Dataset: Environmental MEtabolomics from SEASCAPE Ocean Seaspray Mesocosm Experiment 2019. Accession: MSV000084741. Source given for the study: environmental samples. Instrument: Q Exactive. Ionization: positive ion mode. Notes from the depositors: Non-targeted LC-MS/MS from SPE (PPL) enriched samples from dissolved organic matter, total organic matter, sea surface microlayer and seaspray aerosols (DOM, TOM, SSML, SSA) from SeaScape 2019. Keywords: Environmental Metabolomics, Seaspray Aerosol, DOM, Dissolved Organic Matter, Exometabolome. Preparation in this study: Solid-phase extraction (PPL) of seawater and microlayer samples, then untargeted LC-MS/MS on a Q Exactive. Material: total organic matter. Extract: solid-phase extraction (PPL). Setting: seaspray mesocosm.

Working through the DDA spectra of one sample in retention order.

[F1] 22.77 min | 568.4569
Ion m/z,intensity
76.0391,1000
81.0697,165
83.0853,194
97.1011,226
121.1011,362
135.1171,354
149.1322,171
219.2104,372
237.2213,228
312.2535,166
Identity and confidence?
Composition C33H62NO6+; not identified further. Class: Carboxylic acids and derivatives. Estimated probability 0.99.
Assigned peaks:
- 76.0391 C2H6NO2+
- 81.0697 C6H9+
- 83.0853 C6H11+
- 97.1011 C7H13+
- 121.1011 C9H13+
- 135.1171 C10H15+
- 149.1322 C11H17+
- 219.2104 C16H27+
- 237.2213 C16H29O+
- 312.2535 C18H34NO3+

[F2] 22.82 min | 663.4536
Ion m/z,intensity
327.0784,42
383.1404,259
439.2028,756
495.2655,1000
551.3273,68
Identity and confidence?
Unassigned.

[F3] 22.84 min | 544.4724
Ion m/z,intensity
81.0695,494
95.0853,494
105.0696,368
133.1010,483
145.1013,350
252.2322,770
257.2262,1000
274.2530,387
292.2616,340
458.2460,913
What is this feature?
Composition C35H62NO3+; not identified further. Estimated probability 0.97.
Assigned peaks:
- 81.0695 C6H9+
- 95.0853 C7H11+
- 105.0696 C8H9+
- 133.1010 C10H13+
- 145.1013 C11H13+
- 252.2322 C16H30NO+
- 257.2262 C19H29+
- 274.2530 C19H32N+

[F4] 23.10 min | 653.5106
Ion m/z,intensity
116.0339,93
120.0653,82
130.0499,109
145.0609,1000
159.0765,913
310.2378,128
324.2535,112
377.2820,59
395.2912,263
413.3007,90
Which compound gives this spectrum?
Likely formula C37H68N2O7 ([M+H]+, ion C37H69N2O7+). Estimated probability 0.95.
Assigned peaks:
- 116.0339 C4H6NO3+
- 120.0653 C4H10NO3+
- 130.0499 C5H8NO3+
- 145.0609 C5H9N2O3+
- 159.0765 C6H11N2O3+
- 310.2378 C18H32NO3+
- 324.2535 C19H34NO3+
- 395.2912 C22H39N2O4+
- 413.3007 C22H41N2O5+
Possible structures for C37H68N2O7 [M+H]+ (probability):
- CC(C)CCCCCCCC=CCCC(=O)OC(CCCCCCCCCCCC(C)C)CC(=O)NCC(=O)NC(CO)C(=O)O: 0.46
- CCCCCC=CCCCCCCCC(=O)OC(CCCCCCCC)CCCCCCCC(=O)NCC(=O)NC(CO)C(=O)O: 0.09
- other: 0.45

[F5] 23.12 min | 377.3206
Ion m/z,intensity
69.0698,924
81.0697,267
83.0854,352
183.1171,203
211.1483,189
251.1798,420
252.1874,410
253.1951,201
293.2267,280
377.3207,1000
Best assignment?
Composition C28H41+; not identified further. Class: Steroids and steroid derivatives. Estimated probability 1.00.
Assigned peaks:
- 69.0698 C5H9+
- 81.0697 C6H9+
- 83.0854 C6H11+
- 183.1171 C14H15+
- 211.1483 C16H19+
- 251.1798 C19H23+
- 252.1874 C19H24+•
- 253.1951 C19H25+
- 293.2267 C22H29+ (loss of C6H12)
- 377.3207 C28H41+ precursor

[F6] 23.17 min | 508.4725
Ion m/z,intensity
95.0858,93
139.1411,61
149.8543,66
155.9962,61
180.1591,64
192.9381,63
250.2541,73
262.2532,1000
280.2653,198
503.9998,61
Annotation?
Likely formula C32H61NO3 ([M+H]+, ion C32H62NO3+). Class: Fatty Acyls. Estimated probability 1.00.
Assigned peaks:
- 95.0858 C7H11+
- 262.2532 C18H32N+

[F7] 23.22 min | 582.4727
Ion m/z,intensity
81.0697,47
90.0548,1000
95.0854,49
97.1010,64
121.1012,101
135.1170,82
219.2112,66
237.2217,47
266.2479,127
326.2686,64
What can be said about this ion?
Composition C34H64NO6+; not identified further. Estimated probability 0.99.
Assigned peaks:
- 81.0697 C6H9+
- 90.0548 C3H8NO2+
- 95.0854 C7H11+
- 97.1010 C7H13+
- 121.1012 C9H13+
- 135.1170 C10H15+
- 219.2112 C16H27+
- 237.2217 C16H29O+
- 266.2479 C17H32NO+
- 326.2686 C19H36NO3+

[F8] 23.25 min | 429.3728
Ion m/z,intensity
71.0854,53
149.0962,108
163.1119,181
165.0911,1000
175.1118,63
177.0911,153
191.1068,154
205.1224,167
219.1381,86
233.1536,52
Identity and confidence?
Composition C29H49O2+; not identified further. Estimated probability 0.99.
Assigned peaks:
- 71.0854 C5H11+
- 149.0962 C10H13O+
- 163.1119 C11H15O+
- 165.0911 C10H13O2+
- 175.1118 C12H15O+
- 177.0911 C11H13O2+
- 191.1068 C12H15O2+
- 205.1224 C13H17O2+
- 219.1381 C14H19O2+
- 233.1536 C15H21O2+

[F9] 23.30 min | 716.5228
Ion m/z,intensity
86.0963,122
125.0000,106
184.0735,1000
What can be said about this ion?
Composition C39H75NO8P+; not identified further. Estimated probability 0.98.
Assigned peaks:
- 86.0963 C5H12N+
- 125.0000 C2H6O4P+
- 184.0735 C5H15NO4P+

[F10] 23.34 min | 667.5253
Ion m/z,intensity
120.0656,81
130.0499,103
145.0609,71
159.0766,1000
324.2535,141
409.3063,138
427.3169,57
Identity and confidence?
Likely formula C38H70N2O7 ([M+H]+, ion C38H71N2O7+). Class: Carboxylic acids and derivatives. Estimated probability 0.99.
Assigned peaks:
- 120.0656 C4H10NO3+
- 130.0499 C5H8NO3+
- 145.0609 C5H9N2O3+
- 159.0766 C6H11N2O3+
- 324.2535 C19H34NO3+
- 409.3063 C23H41N2O4+
- 427.3169 C23H43N2O5+
Possible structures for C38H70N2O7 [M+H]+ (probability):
- COC(=O)C(CO)NC(=O)CNC(=O)CC(CCCCCCCCCCCC(C)C)OC(=O)CCC=CCCCCCCCC(C)C: 0.30
- CC(C)CCCCCCCC=CCCC(=O)OC(CCCCCCCCCCCC(C)C)CC(=O)NCC(=O)NC(C(=O)O)C(C)O (in silico): 0.04
- other: 0.66

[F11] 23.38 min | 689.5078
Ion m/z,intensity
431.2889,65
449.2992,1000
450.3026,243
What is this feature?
Likely formula C38H70N2O7 ([M+Na]+, ion C38H70N2NaO7+). Estimated probability 0.96.
Assigned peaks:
- 431.2889 C23H40N2NaO4+
- 449.2992 C23H42N2NaO5+
Possible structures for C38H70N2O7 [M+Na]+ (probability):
- COC(=O)C(CO)NC(=O)CNC(=O)CC(CCCCCCCCCCCC(C)C)OC(=O)CCC=CCCCCCCCC(C)C: 0.30
- CCCCCC=CCCCCCCCC(=O)OC(CCCCCCCCC)CCCCCCCC(=O)NCC(=O)NC(CO)C(=O)O: 0.12
- CC(C)CCCCCCCC=CCCC(=O)OC(CCCCCCCCCCCC(C)C)CC(=O)NCCC(=O)NC(CO)C(=O)O (in silico): 0.04
- other: 0.54

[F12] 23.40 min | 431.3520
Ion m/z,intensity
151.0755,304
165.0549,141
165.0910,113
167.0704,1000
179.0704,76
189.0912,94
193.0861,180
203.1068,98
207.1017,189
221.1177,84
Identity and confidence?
Composition C28H47O3+; not identified further. Estimated probability 0.99.
Assigned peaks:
- 151.0755 C9H11O2+
- 165.0549 C9H9O3+
- 165.0910 C10H13O2+
- 167.0704 C9H11O3+
- 179.0704 C10H11O3+
- 189.0912 C12H13O2+
- 193.0861 C11H13O3+
- 203.1068 C13H15O2+
- 207.1017 C12H15O3+
- 221.1177 C13H17O3+

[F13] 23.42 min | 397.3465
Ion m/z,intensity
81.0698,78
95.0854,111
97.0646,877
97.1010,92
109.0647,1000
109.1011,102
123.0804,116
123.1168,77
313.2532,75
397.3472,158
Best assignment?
Level 3: related to the [M+H]+ ion of Brassicasterol, CC(C)C(C)C=CC(C)C1CCC2C3CC=C4CC(O)CCC4(C)C3CCC12C, with -H2 (-2.0157 Da). So [M+H]+ of C28H44O. Probably two fewer hydrogens (one more ring or double bond); the site is not known. Treat the relationship as a lead only.
Assigned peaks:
- 81.0698 C6H9+
- 95.0854 C7H11+
- 97.0646 C6H9O+
- 97.1010 C7H13+
- 109.0647 C7H9O+
- 123.0804 C8H11O+
- 123.1168 C9H15+
- 397.3472 C28H45O+ precursor

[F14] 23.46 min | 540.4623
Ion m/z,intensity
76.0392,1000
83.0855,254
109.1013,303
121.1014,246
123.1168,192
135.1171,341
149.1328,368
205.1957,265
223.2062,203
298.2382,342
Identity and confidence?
Composition C32H62NO5+; not identified further. Estimated probability 1.00.
Assigned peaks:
- 76.0392 C2H6NO2+
- 83.0855 C6H11+
- 109.1013 C8H13+
- 121.1014 C9H13+
- 123.1168 C9H15+
- 135.1171 C10H15+
- 149.1328 C11H17+
- 205.1957 C15H25+
- 223.2062 C15H27O+
- 298.2382 C17H32NO3+

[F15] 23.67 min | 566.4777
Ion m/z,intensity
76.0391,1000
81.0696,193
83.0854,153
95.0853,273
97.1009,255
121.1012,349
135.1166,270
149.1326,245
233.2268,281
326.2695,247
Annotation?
Composition C34H64NO5+; not identified further. Class: Carboxylic acids and derivatives. Estimated probability 1.00.
Assigned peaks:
- 76.0391 C2H6NO2+
- 81.0696 C6H9+
- 83.0854 C6H11+
- 95.0853 C7H11+
- 97.1009 C7H13+
- 121.1012 C9H13+
- 135.1166 C10H15+
- 149.1326 C11H17+
- 233.2268 C17H29+
- 326.2695 C19H36NO3+

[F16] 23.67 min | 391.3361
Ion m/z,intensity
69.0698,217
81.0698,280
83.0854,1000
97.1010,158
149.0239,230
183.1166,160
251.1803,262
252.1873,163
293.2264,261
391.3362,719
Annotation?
Composition C29H43+; not identified further. Estimated probability 0.99.
Assigned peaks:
- 69.0698 C5H9+
- 81.0698 C6H9+
- 83.0854 C6H11+
- 97.1010 C7H13+
- 183.1166 C14H15+
- 251.1803 C19H23+
- 252.1873 C19H24+•
- 293.2264 C22H29+ (loss of C7H14)
- 391.3362 C29H43+ precursor
Possible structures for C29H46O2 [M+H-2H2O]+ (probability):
- CCC(C=CC(C)C1CC=C2C3=C(CCC21C)C1(C)CCC(O)CC1(O)CC3)C(C)C: 0.10
- other: 0.90

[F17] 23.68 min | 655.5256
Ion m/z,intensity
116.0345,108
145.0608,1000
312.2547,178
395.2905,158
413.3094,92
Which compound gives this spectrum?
Likely formula C37H70N2O7 ([M+H]+, ion C37H71N2O7+). Estimated probability 0.98.
Assigned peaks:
- 116.0345 C4H6NO3+
- 145.0608 C5H9N2O3+
- 395.2905 C22H39N2O4+
Possible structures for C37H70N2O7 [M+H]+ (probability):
- CC(C)CCCCCCCCCCCC(=O)OC(CCCCCCCCCCCC(C)C)CC(=O)NCC(=O)NC(CO)C(=O)O: 0.49
- NAGlySer 15:0/17:0, CCCCCCCCCCCCCCC(=O)OC(CCCCCCCC)CCCCCCCC(=O)NCC(=O)NC(CO)C(=O)O: 0.08
- other: 0.43

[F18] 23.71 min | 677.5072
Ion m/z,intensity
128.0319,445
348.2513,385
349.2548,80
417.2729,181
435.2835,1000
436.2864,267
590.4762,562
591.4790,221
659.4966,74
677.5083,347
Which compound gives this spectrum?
Likely formula C37H70N2O7 ([M+Na]+, ion C37H70N2NaO7+). Estimated probability 0.98.
Assigned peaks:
- 128.0319 C3H7NNaO3+
- 348.2513 C19H35NNaO3+
- 417.2729 C22H38N2NaO4+
- 435.2835 C22H40N2NaO5+
- 659.4966 C37H68N2NaO6+ (loss of H2O)
- 677.5083 C37H70N2NaO7+ precursor
Possible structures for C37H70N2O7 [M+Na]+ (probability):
- CC(C)CCCCCCCCCCCC(=O)OC(CCCCCCCCCCCC(C)C)CC(=O)NCC(=O)NC(CO)C(=O)O: 0.48
- NAGlySer 15:0/17:0, CCCCCCCCCCCCCCC(=O)OC(CCCCCCCC)CCCCCCCC(=O)NCC(=O)NC(CO)C(=O)O: 0.07
- CCCC(C)CCCCCCCCCC(CC(=O)NCC(=O)NC(CO)C(=O)O)OC(=O)CCCCCCCCCCCC(C)C: 0.05
- other: 0.40

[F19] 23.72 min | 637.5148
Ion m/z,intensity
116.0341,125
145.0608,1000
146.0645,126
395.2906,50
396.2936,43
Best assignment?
Composition C37H69N2O6+; not identified further. This ion alone may not settle the call. Estimated probability 0.94.
Assigned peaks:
- 116.0341 C4H6NO3+
- 145.0608 C5H9N2O3+
- 395.2906 C22H39N2O4+

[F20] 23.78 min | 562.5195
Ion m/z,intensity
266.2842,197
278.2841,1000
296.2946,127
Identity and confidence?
Likely formula C36H67NO3 ([M+H]+, ion C36H68NO3+). Estimated probability 0.96.
Assigned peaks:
- 266.2842 C18H36N+
- 278.2841 C19H36N+
- 296.2946 C19H38NO+

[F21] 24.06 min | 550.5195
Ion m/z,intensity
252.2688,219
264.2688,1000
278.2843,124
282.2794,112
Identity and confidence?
[M+H]+ of Cer 18:1;O2/17:1, C35H67NO3 (rule-based lipid annotation).
Assigned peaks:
- 252.2688 C17H34N+
- 264.2688 C18H34N+
- 278.2843 C19H36N+
- 282.2794 C18H36NO+

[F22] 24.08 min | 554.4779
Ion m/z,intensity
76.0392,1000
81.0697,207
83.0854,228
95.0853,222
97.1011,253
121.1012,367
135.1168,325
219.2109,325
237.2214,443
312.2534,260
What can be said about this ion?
Composition C33H64NO5+; not identified further. Estimated probability 1.00.
Assigned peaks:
- 76.0392 C2H6NO2+
- 81.0697 C6H9+
- 83.0854 C6H11+
- 95.0853 C7H11+
- 97.1011 C7H13+
- 121.1012 C9H13+
- 135.1168 C10H15+
- 219.2109 C16H27+
- 237.2214 C16H29O+
- 312.2534 C18H34NO3+

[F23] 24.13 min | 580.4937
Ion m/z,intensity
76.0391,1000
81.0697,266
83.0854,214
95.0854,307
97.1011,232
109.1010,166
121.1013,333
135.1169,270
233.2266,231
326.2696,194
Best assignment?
Composition C35H66NO5+; not identified further. Estimated probability 1.00.
Assigned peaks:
- 76.0391 C2H6NO2+
- 81.0697 C6H9+
- 83.0854 C6H11+
- 95.0854 C7H11+
- 97.1011 C7H13+
- 109.1010 C8H13+
- 121.1013 C9H13+
- 135.1169 C10H15+
- 233.2266 C17H29+
- 326.2696 C19H36NO3+

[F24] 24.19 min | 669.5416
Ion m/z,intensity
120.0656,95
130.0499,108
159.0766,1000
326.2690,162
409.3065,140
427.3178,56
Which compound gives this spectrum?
Likely formula C38H72N2O7 ([M+H]+, ion C38H73N2O7+). Class: Carboxylic acids and derivatives. Estimated probability 0.99.
Assigned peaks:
- 120.0656 C4H10NO3+
- 130.0499 C5H8NO3+
- 159.0766 C6H11N2O3+
- 326.2690 C19H36NO3+
- 409.3065 C23H41N2O4+
- 427.3178 C23H43N2O5+
Possible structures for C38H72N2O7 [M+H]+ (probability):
- CC(C)CCCCCCCCCCCC(=O)OC(CCCCCCCCCCCC(C)C)CC(=O)NCC(=O)NC(C(=O)O)C(C)O: 0.30
- other: 0.70

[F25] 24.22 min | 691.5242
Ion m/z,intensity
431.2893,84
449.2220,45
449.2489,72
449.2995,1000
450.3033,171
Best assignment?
Likely formula C38H72N2O7 ([M+Na]+, ion C38H72N2NaO7+). Estimated probability 0.91.
Assigned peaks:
- 431.2893 C23H40N2NaO4+
- 449.2995 C23H42N2NaO5+
Possible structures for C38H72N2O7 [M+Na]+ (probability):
- CC(C)CCCCCCCCCCCC(=O)OC(CCCCCCCCCCCC(C)C)CC(=O)NCCC(=O)NC(CO)C(=O)O: 0.10
- COC(=O)C(CO)NC(=O)CNC(=O)CC(CCCCCCCCCCCC(C)C)OC(=O)CCCCCCCCCCCC(C)C (in silico): 0.10
- CC(C)CCCCCCCCCCCC(=O)OC(CCCCCCCCCCCC(C)C)CC(=O)NCC(=O)NC(C(=O)O)C(C)O: 0.04
- CC(C)CCCCCCCCCCCCC(CC(=O)NCC(=O)NC(CO)C(=O)O)OC(=O)CCCCCCCCCCCC(C)C (in silico): 0.03
- other: 0.73

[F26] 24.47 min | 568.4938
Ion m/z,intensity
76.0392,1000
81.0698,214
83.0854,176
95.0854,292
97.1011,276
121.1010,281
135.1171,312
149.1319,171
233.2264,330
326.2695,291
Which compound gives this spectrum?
Composition C34H66NO5+; not identified further. Estimated probability 1.00.
Assigned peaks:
- 76.0392 C2H6NO2+
- 81.0698 C6H9+
- 83.0854 C6H11+
- 95.0854 C7H11+
- 97.1011 C7H13+
- 121.1010 C9H13+
- 135.1171 C10H15+
- 149.1319 C11H17+
- 233.2264 C17H29+
- 326.2695 C19H36NO3+

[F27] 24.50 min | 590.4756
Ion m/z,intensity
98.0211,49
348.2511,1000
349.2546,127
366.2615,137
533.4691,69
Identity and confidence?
Likely formula C34H65NO5 ([M+Na]+, ion C34H65NNaO5+). Class: Carboxylic acids and derivatives. This ion alone may not settle the call. Estimated probability 0.93.
Assigned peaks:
- 98.0211 C2H5NNaO2+
- 348.2511 C19H35NNaO3+
- 366.2615 C19H37NNaO4+

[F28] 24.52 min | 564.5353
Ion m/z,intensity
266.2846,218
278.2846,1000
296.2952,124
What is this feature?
Likely formula C36H69NO3 ([M+H]+, ion C36H70NO3+). Estimated probability 0.96.
Assigned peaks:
- 266.2846 C18H36N+
- 278.2846 C19H36N+
- 296.2952 C19H38NO+

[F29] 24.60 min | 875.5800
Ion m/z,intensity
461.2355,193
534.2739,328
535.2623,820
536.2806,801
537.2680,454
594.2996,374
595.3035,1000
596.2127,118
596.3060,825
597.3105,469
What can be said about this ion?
Unassigned.

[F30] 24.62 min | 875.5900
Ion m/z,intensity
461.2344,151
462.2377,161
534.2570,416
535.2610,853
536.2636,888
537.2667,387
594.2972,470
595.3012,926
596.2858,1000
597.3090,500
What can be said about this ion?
Not annotated.

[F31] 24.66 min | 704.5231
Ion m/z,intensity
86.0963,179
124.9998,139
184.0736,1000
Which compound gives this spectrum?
Lipid: PC 30:1 (C38H74NO8P, [M+H]+).
Assigned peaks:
- 86.0963 C5H12N+
- 124.9998 C2H6O4P+
- 184.0736 C5H15NO4P+
